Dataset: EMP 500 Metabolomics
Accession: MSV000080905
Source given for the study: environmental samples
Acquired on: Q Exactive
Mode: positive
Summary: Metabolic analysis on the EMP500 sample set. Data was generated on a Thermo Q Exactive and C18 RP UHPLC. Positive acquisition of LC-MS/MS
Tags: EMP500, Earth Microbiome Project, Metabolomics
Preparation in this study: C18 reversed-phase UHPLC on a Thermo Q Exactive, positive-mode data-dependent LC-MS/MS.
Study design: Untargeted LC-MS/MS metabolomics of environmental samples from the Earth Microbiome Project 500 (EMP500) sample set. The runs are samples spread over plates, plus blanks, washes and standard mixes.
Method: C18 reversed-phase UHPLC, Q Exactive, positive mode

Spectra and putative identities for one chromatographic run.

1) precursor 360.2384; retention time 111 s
146.1177 | 999 (C7H16NO2+); 360.2379 | 800 (precursor); 102.0915 | 426 (C5H12NO+); 123.1169 | 296 (C9H15+); 159.0653 | 183 (C7H11O4+); 106.0864 | 122 (C4H12NO2+); 81.0701 | 120 (C6H9+); 115.0393 | 68 (C5H7O3+); 62.0606 | 63 (C2H8NO+); 84.0811 | 63 (C5H10N+);
147.1212 | 45; 342.1707 | 42; 99.0441 | 35; 172.1335 | 34
C18H34NO6+; most likely C18H33NO6 as [M+H]+. No structure assigned. Estimated probability 0.99.
Candidates for C18H33NO6 [M+H]+, with the chance of each: COC(=O)CCC(=O)OC1CC(C)(C)N(OCC(C)(C)O)C(C)(C)C1: 0.04; CC(C)(O)CON1C(C)(C)CC(OC(=O)CCCC(=O)O)CC1(C)C: 0.03; CC1(C)CC(O)CC(C)(C)N1CCOCCOC(=O)CCCC(=O)O (in silico): 0.03; other: 0.90

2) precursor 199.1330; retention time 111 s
123.0806 | 999 (C8H11O+ (C3H8O2 lost)); 128.9509 | 410; 121.1013 | 399 (C9H13+ (C2H6O3 lost)); 101.0599 | 312 (C5H9O2+ (C6H10O lost)); 146.9616 | 249; 158.9615 | 140; 135.9455 | 132; 74.0967 | 129; 125.0027 | 100; 153.9559 | 83;
93.0700 | 81 (C7H9+); 114.9717 | 77; 55.9349 | 74; 88.9685 | 52
C11H19O3+; most likely C11H18O3 as [M+H]+. No structure assigned. Estimated probability 0.96.

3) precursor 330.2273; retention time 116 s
116.1071 | 999 (C6H14NO+); 330.2277 | 347 (precursor); 123.1169 | 261 (C9H15+); 76.0760 | 89 (C3H10NO+); 81.0701 | 69 (C6H9+); 312.1594 | 64; 84.0809 | 52 (C5H10N+); 115.0391 | 46 (C5H7O3+); 117.1104 | 41; 142.1228 | 39;
284.1643 | 37; 313.1566 | 32
C17H32NO5+; most likely C17H31NO5 as [M+H]+. No structure assigned. Class: Fatty Acyls. Estimated probability 0.96.
Candidates for C17H31NO5 [M+H]+, with the chance of each: COCCN1C(C)(C)CC(OC(=O)CCCC(=O)O)CC1(C)C (in silico): 0.09; COCCN1C(C)(C)CC(OC(=O)CCC(=O)OC)CC1(C)C (in silico): 0.06; other: 0.85

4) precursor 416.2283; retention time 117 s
202.1076 | 999 (C9H16NO4+); 416.2286 | 368 (precursor); 123.1169 | 304 (C9H15+); 145.0498 | 214 (C6H9O4+); 216.1234 | 142 (C10H18NO4+); 81.0701 | 84 (C6H9+); 84.0810 | 61 (C5H10N+); 115.0391 | 60 (C5H7O3+); 102.0915 | 52 (C5H12NO+); 203.1111 | 49;
162.0764 | 44 (C6H12NO4+); 228.1232 | 40 (C11H18NO4+); 159.0654 | 37
C20H34NO8+; most likely C20H33NO8 as [M+H]+. No structure assigned. Estimated probability 0.95.
Candidates for C20H33NO8 [M+H]+, with the chance of each: COC(=O)CCC(=O)OC1CC(C)(C)N(CCOC(=O)CCC(=O)O)C(C)(C)C1 (in silico): 0.21; other: 0.79

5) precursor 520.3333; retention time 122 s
89.0599 | 999 (C4H9O2+); 133.0861 | 608 (C6H13O3+); 177.1124 | 174 (C8H17O4+); 87.0442 | 82 (C4H7O2+); 503.3066 | 58 (C22H47O12+ (NH3 lost)); 131.0705 | 30 (C6H11O3+)
undecaethylene glycol, C22H46O12, [M+NH4]+, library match (level 2). SMILES OCCOCCOCCOCCOCCOCCOCCOCCOCCOCCOCCO

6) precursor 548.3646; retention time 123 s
89.0599 | 999 (C4H9O2+); 133.0862 | 788 (C6H13O3+); 177.1125 | 222 (C8H17O4+); 503.3072 | 105 (C22H47O12+ (C2H7N lost)); 87.0442 | 96 (C4H7O2+); 548.3610 | 63 (precursor); 221.1391 | 36; 131.0707 | 31
C24H54NO12+; most likely C24H50O12 as [M+NH4]+. No structure assigned. Estimated probability 0.94.
Candidates for C24H50O12 [M+NH4]+, with the chance of each: CCOCCOCCOCCOCCOCCOCCOCCOCCOCCOCCOCCO (in silico): 0.13; other: 0.87

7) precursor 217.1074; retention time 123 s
155.0705 | 999 (C8H11O3+ (C2H6O2 lost)); 173.0811 | 912 (C8H13O4+ (C2H4O lost)); 217.1076 | 643 (precursor); 111.0442 | 639 (C6H7O2+); 129.0548 | 225 (C6H9O3+ (C4H8O2 lost)); 101.0599 | 168 (C5H9O2+); 83.0493 | 164 (C5H7O+); 89.0598 | 138 (C4H9O2+); 199.0967 | 95 (C10H15O4+ (H2O lost)); 55.0548 | 72 (C4H7+);
127.0756 | 43 (C7H11O2+ (C3H6O3 lost)); 156.0738 | 40; 174.0843 | 40; 85.0650 | 35
Ion formula C10H17O5+; adduct and structure open. Estimated probability 0.99.

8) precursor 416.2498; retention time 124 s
117.0548 | 999 (C5H9O3+); 89.0599 | 526 (C4H9O2+); 133.0861 | 331 (C6H13O3+); 59.0496 | 187 (C3H7O+); 87.0442 | 180 (C4H7O2+); 161.0815 | 118 (C7H13O4+); 177.1127 | 117 (C8H17O4+); 202.1083 | 108 (C9H16NO4+); 131.0705 | 68 (C6H11O3+); 216.1233 | 57 (C10H18NO4+);
399.2217 | 56 (C17H35O10+ (NH3 lost)); 123.1172 | 45 (C9H15+)
C17H38NO10+; most likely C17H34O10 as [M+NH4]+. No structure assigned. Estimated probability 0.93.
Candidates for C17H34O10 [M+NH4]+, with the chance of each: COC(=O)COCCOCCOCCOCCOCCOCCOCCO: 0.21; O=COCCOCCOCCOCCOCCOCCOCCOCCO (in silico): 0.10; O=C(O)CCOCCOCCOCCOCCOCCOCCOCCO: 0.05; other: 0.64

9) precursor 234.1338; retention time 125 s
217.1075 | 999 (C10H17O5+ (NH3 lost)); 173.0811 | 490 (C8H13O4+ (C2H7NO lost)); 155.0705 | 328 (C8H11O3+ (C2H9NO2 lost)); 111.0442 | 208 (C6H7O2+); 216.1387 | 84; 129.0547 | 74 (C6H9O3+); 199.0967 | 68 (C10H15O4+ (H2O + NH3 lost)); 218.1108 | 60; 89.0598 | 51 (C4H9O2+); 101.0599 | 44 (C5H9O2+);
174.1279 | 39
Ion formula C10H20NO5+; adduct and structure open. Estimated probability 1.00.

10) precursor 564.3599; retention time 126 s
89.0599 | 999 (C4H9O2+); 133.0861 | 623 (C6H13O3+); 177.1125 | 165 (C8H17O4+); 87.0443 | 108 (C4H7O2+); 547.3326 | 35 (C24H51O13+ (NH3 lost)); 131.0705 | 34 (C6H11O3+)
[M+NH4]+, C24H50O13, OCCOCCOCCOCCOCCOCCOCCOCCOCCOCCOCCOCCO, dodecaethylene glycol [level 2] Isomers are not excluded.

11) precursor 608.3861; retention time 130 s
89.0599 | 999 (C4H9O2+); 133.0861 | 630 (C6H13O3+); 177.1124 | 182 (C8H17O4+); 87.0442 | 123 (C4H7O2+); 131.0705 | 43
[M+NH4]+ of C26H54O14. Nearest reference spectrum HO-PEG13-OH, O(CCOCCOCCOCCO)CCOCCOCCOCCOCCOCCOCCOCCOCCO; the fit is partial, so an isomer is as likely.

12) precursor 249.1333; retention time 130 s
111.0442 | 999 (C6H7O2+); 115.0755 | 640 (C6H11O2+); 143.0705 | 461 (C7H11O3+); 161.0811 | 343 (C7H13O4+ (C4H8O2 lost)); 155.0705 | 340 (C8H11O3+ (C3H10O3 lost)); 187.0967 | 340 (C9H15O4+ (C2H6O2 lost)); 217.1074 | 330 (C10H17O5+ (CH4O lost)); 129.0547 | 299 (C6H9O3+); 173.0810 | 261 (C8H13O4+ (C3H8O2 lost)); 83.0493 | 152 (C5H7O+);
55.0548 | 142 (C4H7+); 97.0649 | 100 (C6H9O+); 73.0651 | 94 (C4H9O+); 101.0598 | 37
C11H21O6+; most likely C11H20O6 as [M+H]+. No structure assigned. Estimated probability 0.99.
Candidates for C11H20O6 [M+H]+, with the chance of each: 6-O-[2-(2-hydroxyethoxy)ethyl] 1-O-methyl hexanedioate, COC(=O)CCCCC(=O)OCCOCCO (in silico): 0.13; O=C(O)CCCCCC(=O)OCCOCCO (in silico): 0.04; other: 0.83

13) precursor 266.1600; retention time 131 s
217.1074 | 999 (C10H17O5+ (CH7NO lost)); 111.0442 | 989 (C6H7O2+); 161.0811 | 774 (C7H13O4+); 143.0704 | 710 (C7H11O3+); 187.0967 | 637 (C9H15O4+ (C2H9NO2 lost)); 115.0755 | 590 (C6H11O2+); 173.0810 | 368 (C8H13O4+ (C3H11NO2 lost)); 129.0547 | 349 (C6H9O3+); 155.0704 | 348 (C8H11O3+); 249.1333 | 154 (C11H21O6+ (NH3 lost));
83.0493 | 104 (C5H7O+); 55.0547 | 89 (C4H7+); 97.0649 | 88 (C6H9O+); 199.0966 | 60 (C10H15O4+ (CH9NO2 lost))
C11H24NO6+; most likely C11H20O6 as [M+NH4]+. No structure assigned. Estimated probability 1.00.
Candidates for C11H20O6 [M+NH4]+, with the chance of each: 6-O-[2-(2-hydroxyethoxy)ethyl] 1-O-methyl hexanedioate, COC(=O)CCCCC(=O)OCCOCCO (in silico): 0.15; O=C(O)CCCCCC(=O)OCCOCCO (in silico): 0.03; other: 0.82

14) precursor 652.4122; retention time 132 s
89.0599 | 999 (C4H9O2+); 133.0861 | 616 (C6H13O3+); 177.1124 | 165 (C8H17O4+); 87.0442 | 143 (C4H7O2+); 131.0705 | 45 (C6H11O3+)
Tentative: HO-PEG14-OH (C28H58O15, [M+NH4]+), C(COCCOCCOCCOCCOCCOCCOCCOCCOCCOCCOCCO)OCCOCCO, or a close isomer.

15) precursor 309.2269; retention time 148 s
59.0497 | 999 (C3H7O+); 117.0912 | 230 (C6H13O2+); 57.0340 | 102 (C3H5O+); 292.1332 | 49; 175.1331 | 42 (C9H19O3+)
C15H33O6+; most likely C15H32O6 as [M+H]+. No structure assigned. Estimated probability 0.98.
Candidates for C15H32O6 [M+H]+, with the chance of each: PPG (5), CC(O)COC(C)COC(C)COC(C)COC(C)CO: 0.28; CC(O)COCC(C)OC(C)COCC(C)OC(C)CO: 0.08; CC(O)COC(C)COCC(C)OCC(C)OCC(C)O: 0.04; OCCCOCCCOCCCOCCCOCCCO: 0.03; other: 0.57

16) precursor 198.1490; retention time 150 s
100.0758 | 999 (C5H10NO+ (C6H10O lost)); 198.1493 | 675 (precursor); 81.0701 | 232 (C6H9+); 135.1171 | 86 (C10H15+ (CH5NO2 lost)); 142.0863 | 69 (C7H12NO2+ (C4H8 lost)); 69.0703 | 58 (C5H9+); 83.0732 | 52; 74.9312 | 48; 107.0857 | 43 (C8H11+ (C3H9NO2 lost)); 79.0545 | 41 (C6H7+);
152.1435 | 41 (C10H18N+ (CH2O2 lost)); 121.1012 | 37; 123.1172 | 37; 133.9684 | 35
Ion formula C11H20NO2+; adduct and structure open. Estimated probability 0.95.

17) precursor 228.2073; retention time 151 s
72.0811 | 999 (C4H10N+); 156.1385 | 570 (C9H18NO+ (C3H8N2 lost)); 183.1494 | 513 (C10H19N2O+ (C2H7N lost)); 184.1527 | 36; 57.0706 | 35; 163.9407 | 35
Ion formula C12H26N3O+; adduct and structure open. Estimated probability 0.92.

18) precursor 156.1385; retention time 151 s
72.0811 | 999 (C4H10N+ (C5H8O lost)); 156.1386 | 759 (precursor); 57.0704 | 237 (C4H9+ (C5H9NO lost)); 74.9312 | 95; 55.0548 | 32
Ion formula C9H18NO+; adduct and structure open. Estimated probability 1.00.

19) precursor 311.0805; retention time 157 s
311.0805 | 999 (precursor); 156.0770 | 692 (C6H10N3O2+); 156.0116 | 611 (C6H6NO2S+); 108.0445 | 308 (C6H6NO+); 92.0496 | 199 (C6H6N+); 245.1035 | 178 (C12H13N4O2+ (H2O2S lost)); 218.0233 | 105 (C6H8N3O4S+ (C6H7N lost)); 155.0691 | 48; 173.0589 | 31; 230.0798 | 28;
154.0614 | 25 (C6H8N3O2+); 157.0808 | 22
C12H14N4O4S, seen as [M+H]+. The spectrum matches Sulfadimethoxine, COc1cc(NS(=O)(=O)c2ccc(N)cc2)nc(OC)n1 (MSI level 2). The spectrum does not separate it from Sulfadoxine (COc1ncnc(NS(=O)(=O)c2ccc(N)cc2)c1OC).

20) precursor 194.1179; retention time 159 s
194.1177 | 999 (precursor); 135.0442 | 536 (C8H7O2+ (C3H9N lost)); 58.0657 | 177 (C3H8N+); 177.0738 | 39; 89.0600 | 36; 162.0498 | 36; 145.1009 | 35; 149.0426 | 32; 107.0492 | 29 (C7H7O+ (C4H9NO lost)); 147.1171 | 28;
121.1013 | 24 (C9H13+ (C2H3NO2 lost)); 144.0933 | 21; 136.0478 | 21; 56.9653 | 17
Ion formula C11H16NO2+; adduct and structure open. Estimated probability 1.00.
Candidates for C11H16NO2 [M]+, with the chance of each: (4-carboxyphenyl)methyl-trimethylazanium, C[N+](C)(C)Cc1ccc(C(=O)O)cc1: 0.30; other: 0.70

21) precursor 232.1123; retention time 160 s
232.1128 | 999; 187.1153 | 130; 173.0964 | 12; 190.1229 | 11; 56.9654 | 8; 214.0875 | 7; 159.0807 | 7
Not annotated.

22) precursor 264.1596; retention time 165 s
264.1606 | 999 (precursor); 246.1491 | 504 (C15H20NO2+ (H2O lost)); 218.1545 | 342 (C14H20NO+ (CH2O2 lost)); 204.1386 | 39 (C13H18NO+ (C2H4O2 lost)); 219.1387 | 35 (C14H19O2+ (CH3NO lost)); 247.1537 | 35; 162.0917 | 29 (C10H12NO+); 176.1077 | 24 (C11H14NO+ (C4H8O2 lost)); 245.1372 | 24; 228.1381 | 24 (C15H18NO+ (2 H2O lost));
246.1847 | 21; 190.1227 | 21 (C12H16NO+ (C3H6O2 lost)); 219.1587 | 21; 217.1427 | 18
C15H22NO3+; most likely C15H21NO3 as [M+H]+. No structure assigned. Estimated probability 0.95.

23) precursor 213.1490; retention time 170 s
137.0963 | 999 (C9H13O+ (C3H8O2 lost)); 121.1014 | 599 (C9H13+ (C3H8O3 lost)); 195.1383 | 551 (C12H19O2+ (H2O lost)); 177.1277 | 482 (C12H17O+ (2 H2O lost)); 149.1328 | 426 (C11H17+ (CH2O2 + H2O lost)); 109.1014 | 298 (C8H13+); 111.0806 | 162 (C7H11O+); 119.0858 | 153 (C9H11+ (C3H10O3 lost)); 149.9407 | 138; 135.1171 | 138 (C10H15+ (C2H6O3 lost));
107.0857 | 118 (C8H11+); 83.0858 | 117 (C6H11+); 213.1475 | 97 (precursor); 159.1171 | 81 (C12H15+ (3 H2O lost))
C12H21O3+; most likely C12H20O3 as [M+H]+. No structure assigned. Estimated probability 0.93.

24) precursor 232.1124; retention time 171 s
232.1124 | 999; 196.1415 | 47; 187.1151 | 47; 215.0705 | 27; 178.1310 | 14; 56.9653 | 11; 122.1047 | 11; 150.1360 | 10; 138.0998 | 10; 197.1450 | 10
No confident match or formula.

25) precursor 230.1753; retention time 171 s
195.1383 | 999 (C12H19O2+ (H2O + NH3 lost)); 137.0964 | 361 (C9H13O+ (C3H11NO2 lost)); 177.1277 | 345 (C12H17O+ (2 H2O + NH3 lost)); 121.1014 | 270 (C9H13+); 149.1327 | 222 (C11H17+ (CH7NO3 lost)); 213.1492 | 125 (C12H21O3+ (NH3 lost)); 109.1014 | 79 (C8H13+); 119.0858 | 74 (C9H11+); 135.1170 | 64 (C10H15+ (C2H9NO3 lost)); 111.0804 | 53 (C7H11O+);
189.1304 | 50; 196.1418 | 49; 159.1172 | 49 (C12H15+ (H9NO3 lost)); 83.0857 | 45 (C6H11+)
C12H24NO3+; most likely C12H20O3 as [M+NH4]+. No structure assigned. Class: Lactones. Estimated probability 0.97.

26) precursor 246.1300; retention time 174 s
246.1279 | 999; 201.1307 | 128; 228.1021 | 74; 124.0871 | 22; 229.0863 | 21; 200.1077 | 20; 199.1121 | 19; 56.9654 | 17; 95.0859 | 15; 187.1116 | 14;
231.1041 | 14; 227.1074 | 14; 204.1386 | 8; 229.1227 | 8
Not annotated.

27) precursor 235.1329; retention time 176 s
189.1281 | 999 (C13H17O+ (CH2O2 lost)); 235.1337 | 613 (precursor); 217.1227 | 551 (C14H17O2+ (H2O lost)); 161.1327 | 234 (C12H17+ (C2H2O3 lost)); 207.1385 | 161 (C13H19O2+ (CO lost)); 119.0858 | 93 (C9H11+); 133.1011 | 89 (C10H13+); 190.1327 | 81; 171.1169 | 76 (C13H15+ (CH2O2 + H2O lost)); 147.1171 | 75 (C11H15+ (C3H4O3 lost));
175.0755 | 72 (C11H11O2+ (C3H8O lost)); 217.0865 | 67; 56.9653 | 66; 217.1587 | 63
Ion formula C14H19O3+; adduct and structure open. Estimated probability 1.00.

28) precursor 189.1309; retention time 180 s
189.1308 | 999 (precursor); 83.0857 | 289 (C6H11+); 77.0058 | 286 (C2H5OS+); 69.0702 | 153 (C5H9+); 97.1012 | 123 (C7H13+ (C3H8OS lost)); 55.0547 | 102 (C4H7+); 57.0704 | 71 (C4H9+); 71.0859 | 51 (C5H11+); 91.0213 | 46 (C3H7OS+ (C7H14 lost)); 81.0700 | 46 (C6H9+);
95.0855 | 43 (C7H11+ (C3H10OS lost)); 62.9903 | 41 (CH3OS+); 105.0370 | 33 (C4H9OS+ (C6H12 lost)); 115.0578 | 26 (C6H11S+ (C4H10O lost))
C10H21OS+; most likely C10H20OS as [M+H]+. No structure assigned. Estimated probability 0.91.

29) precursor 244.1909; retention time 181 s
226.1804 | 999 (C13H24NO2+ (H2O lost)); 180.1747 | 302 (C12H22N+ (CH2O2 + H2O lost)); 163.1482 | 160 (C12H19+ (CH7NO3 lost)); 81.0701 | 101 (C6H9+); 83.0857 | 91 (C6H11+); 95.0856 | 83 (C7H11+); 227.1838 | 73; 107.0856 | 67 (C8H11+); 181.1588 | 65 (C12H21O+ (CH5NO2 lost)); 208.1698 | 63 (C13H22NO+ (2 H2O lost));
198.1853 | 62 (C12H24NO+ (CH2O2 lost)); 97.1012 | 61 (C7H13+); 121.1012 | 60 (C9H13+); 173.1326 | 49 (C13H17+ (H9NO3 lost))
C13H26NO3+; most likely C13H25NO3 as [M+H]+. No structure assigned. Class: Fatty Acyls. Estimated probability 0.99.
Candidates for C13H25NO3 [M+H]+, with the chance of each: 13-amino-13-oxotridecanoic acid, NC(=O)CCCCCCCCCCCC(=O)O (in silico): 0.21; other: 0.79

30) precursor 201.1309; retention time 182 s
201.1307 | 999 (precursor); 95.0856 | 274 (C7H11+); 77.0058 | 141 (C2H5OS+); 151.1483 | 108 (C11H19+ (H2OS lost)); 81.0701 | 97 (C6H9+); 109.1013 | 92 (C8H13+ (C3H8OS lost)); 69.0703 | 73 (C5H9+); 83.0857 | 53 (C6H11+); 91.0214 | 51 (C3H7OS+); 125.1326 | 39 (C9H17+ (C2H4OS lost));
62.9903 | 31 (CH3OS+); 67.0546 | 27 (C5H7+); 57.0704 | 25 (C4H9+); 111.1170 | 24 (C8H15+ (C3H6OS lost))
Ion formula C11H21OS+; adduct and structure open. Estimated probability 0.95.
